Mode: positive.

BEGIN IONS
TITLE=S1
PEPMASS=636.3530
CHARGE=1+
636.353 79 precursor
281.189 9 C20H25O+
263.180 13 C20H23+
221.133 8 C17H17+
209.133 7 C16H17+
207.117 5 C16H15+
195.117 6 C15H15+
194.118 71 C11H16NO2+
183.117 6 C14H15+
181.101 5 C14H13+
171.117 7 C13H15+
169.101 6 C13H13+
157.101 8 C12H13+
155.086 5 C12H11+
149.060 18 C9H9O2+
145.101 5 C11H13+
143.085 7 C11H11+
134.097 30 C9H12N+
133.101 12 C10H13+
131.086 6 C10H11+
119.086 10 C9H11+
109.101 5 C8H13+
107.086 5 C8H11+
107.050 100 C7H7O+
105.070 6 C8H9+
93.070 4 C7H9+
88.077 5 C4H10NO+
79.055 10 C6H7+
END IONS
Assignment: Likely formula C37H49NO8 ([M+H]+, ion C37H50NO8+). Class: Prenol lipids. Confidence 0.95. CE 27.5.

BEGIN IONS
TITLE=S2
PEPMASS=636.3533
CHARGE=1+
636.353 74 precursor
594.337 5
281.190 8 C20H25O+
263.179 13 C20H23+
221.132 7 C17H17+
209.132 7 C16H17+
207.117 6 C16H15+
206.109 4
195.117 5 C15H15+
194.118 66 C11H16NO2+
183.117 7 C14H15+
181.101 5 C14H13+
169.101 6 C13H13+
157.101 8 C12H13+
155.086 4 C12H11+
149.060 16 C9H9O2+
145.101 5 C11H13+
143.085 5 C11H11+
134.097 28 C9H12N+
133.101 11 C10H13+
131.085 5 C10H11+
119.086 9 C9H11+
107.086 5 C8H11+
107.050 100 C7H7O+
105.070 7 C8H9+
93.070 5 C7H9+
88.076 5 C4H10NO+
79.055 8 C6H7+
END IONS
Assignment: Likely formula C37H49NO8 ([M+H]+, ion C37H50NO8+). Class: Prenol lipids. Confidence 0.95. CE 27.5.

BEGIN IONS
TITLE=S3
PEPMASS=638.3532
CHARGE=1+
341.212 17 C22H29O3+
323.200 19 C22H27O2+
281.190 37 C20H25O+
263.179 79 C20H23+
248.155 16
235.148 13 C18H19+
221.133 30 C17H17+
207.117 41 C16H15+
195.117 14 C15H15+
193.102 17 C15H13+
183.117 13 C14H15+
171.117 24 C13H15+
169.101 12 C13H13+
161.096 28 C11H13O+
159.117 14 C12H15+
157.101 21 C12H13+
145.101 19 C11H13+
143.086 92 C11H11+
135.081 14 C9H11O+
133.101 100 C10H13+
131.086 91 C10H11+
128.062 29 C10H8+•
119.086 31 C9H11+
117.070 13 C9H9+
107.086 12 C8H11+
105.070 49 C8H9+
105.034 34 C7H5O+
91.055 22 C7H7+
END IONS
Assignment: Likely formula C33H48O11 ([M+NH4]+, ion C33H52NO11+). Confidence 0.98. CE 27.5.

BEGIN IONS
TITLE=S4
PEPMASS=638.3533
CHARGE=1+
443.243 23 C26H35O6+ (C7H17NO5 lost)
401.232 16 C24H33O5+
383.220 30
341.210 16
323.201 27 C22H27O2+
281.190 100 C20H25O+
263.180 73 C20H23+
248.157 18 C19H20+•
221.132 25 C17H17+
207.118 21 C16H15+
197.133 17 C15H17+
183.117 16 C14H15+
173.132 23
171.116 19 C13H15+
161.096 51 C11H13O+
159.117 19 C12H15+
157.101 21 C12H13+
143.086 24 C11H11+
135.080 37 C9H11O+
133.101 88 C10H13+
131.085 19 C10H11+
121.102 25 C9H13+
119.086 28 C9H11+
107.086 29 C8H11+
105.070 26 C8H9+
95.050 30 C6H7O+
93.070 24 C7H9+
81.034 21 C5H5O+
END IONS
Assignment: Likely formula C33H48O11 ([M+NH4]+, ion C33H52NO11+). Class: Prenol lipids. Confidence 0.99. CE 27.5.

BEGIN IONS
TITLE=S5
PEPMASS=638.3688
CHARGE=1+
638.369 18 precursor
578.348 26 C35H48NO6+ (C2H4O2 lost)
458.304 5
194.118 97 C11H16NO2+
192.102 10 C11H14NO2+
149.060 18 C9H9O2+
134.097 64 C9H12N+
119.086 2
107.049 100 C7H7O+
79.055 7 C6H7+
72.045 2
END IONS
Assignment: Likely formula C37H51NO8 ([M+H]+, ion C37H52NO8+). Confidence 0.96. CE 27.5.
Chance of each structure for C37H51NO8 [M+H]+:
C=C1C(OC(=O)CC(c2ccccc2)N(C)C)CCC2(C)C1CC1CC(OC(C)=O)C(C)=C(C(OC(C)=O)C2OC(C)=O)C1(C)C, p=43%
none of these, p=57%

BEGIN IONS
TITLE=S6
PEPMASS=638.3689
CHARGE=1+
638.368 14 precursor
578.348 22 C35H48NO6+ (C2H4O2 lost)
536.338 2
458.304 5
194.118 76 C11H16NO2+
192.102 9 C11H14NO2+
149.060 17 C9H9O2+
134.096 62 C9H12N+
131.085 3
107.050 100 C7H7O+
79.055 9 C6H7+
END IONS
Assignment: Likely formula C37H51NO8 ([M+H]+, ion C37H52NO8+). Confidence 0.95. CE 27.5.
Chance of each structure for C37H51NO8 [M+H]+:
C=C1C(OC(=O)CC(c2ccccc2)N(C)C)CCC2(C)C1CC1CC(OC(C)=O)C(C)=C(C(OC(C)=O)C2OC(C)=O)C1(C)C, p=43%
none of these, p=57%

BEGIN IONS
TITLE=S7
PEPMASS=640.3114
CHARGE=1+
640.311 100 precursor
226.107 5 C11H16NO4+
223.148 3 C17H19+
210.112 36 C11H16NO3+
195.117 4 C15H15+
181.101 6 C14H13+
180.102 31 C10H14NO2+
149.096 2
149.060 8 C9H9O2+
145.101 5 C11H13+
143.085 3 C11H11+
137.096 4 C9H13O+
135.081 2
134.096 18 C9H12N+
131.085 3 C10H11+
120.081 5 C8H10N+
119.086 14 C9H11+
119.049 12 C8H7O+
117.070 2
109.065 2
107.086 6 C8H11+
107.050 36 C7H7O+
105.070 7 C8H9+
93.070 2
91.055 63 C7H7+
81.071 2
79.055 6 C6H7+
62.061 6 C2H8NO+
END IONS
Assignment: Composition C35H46NO10+; not identified further. Confidence 0.95. CE 27.5.

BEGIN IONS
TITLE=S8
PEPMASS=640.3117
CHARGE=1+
640.312 100 precursor
301.181 10 C19H25O3+
283.169 16 C19H23O2+
265.159 5 C19H21O+
255.175 7 C18H23O+
241.159 10 C17H21O+
237.164 9 C18H21+
223.148 9 C17H19+
211.148 6 C16H19+
210.113 15 C11H16NO3+
201.128 11 C14H17O+
195.116 6 C15H15+
183.117 22 C14H15+
171.117 5 C13H15+
157.101 6 C12H13+
147.081 5 C10H11O+
145.101 4 C11H13+
143.086 4 C11H11+
139.075 11 C8H11O2+
137.096 7 C9H13O+
134.096 8 C9H12N+
131.085 4 C10H11+
119.086 5 C9H11+
119.050 4 C8H7O+
111.081 15 C7H11O+
105.070 16 C8H9+
93.071 7 C7H9+
91.055 17 C7H7+
END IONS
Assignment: Composition C35H46NO10+; not identified further. Confidence 0.99. CE 27.5.

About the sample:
Organism listed for the study: Taxus wallichiana var. chinensis
Acquired on: Q Exactive
Data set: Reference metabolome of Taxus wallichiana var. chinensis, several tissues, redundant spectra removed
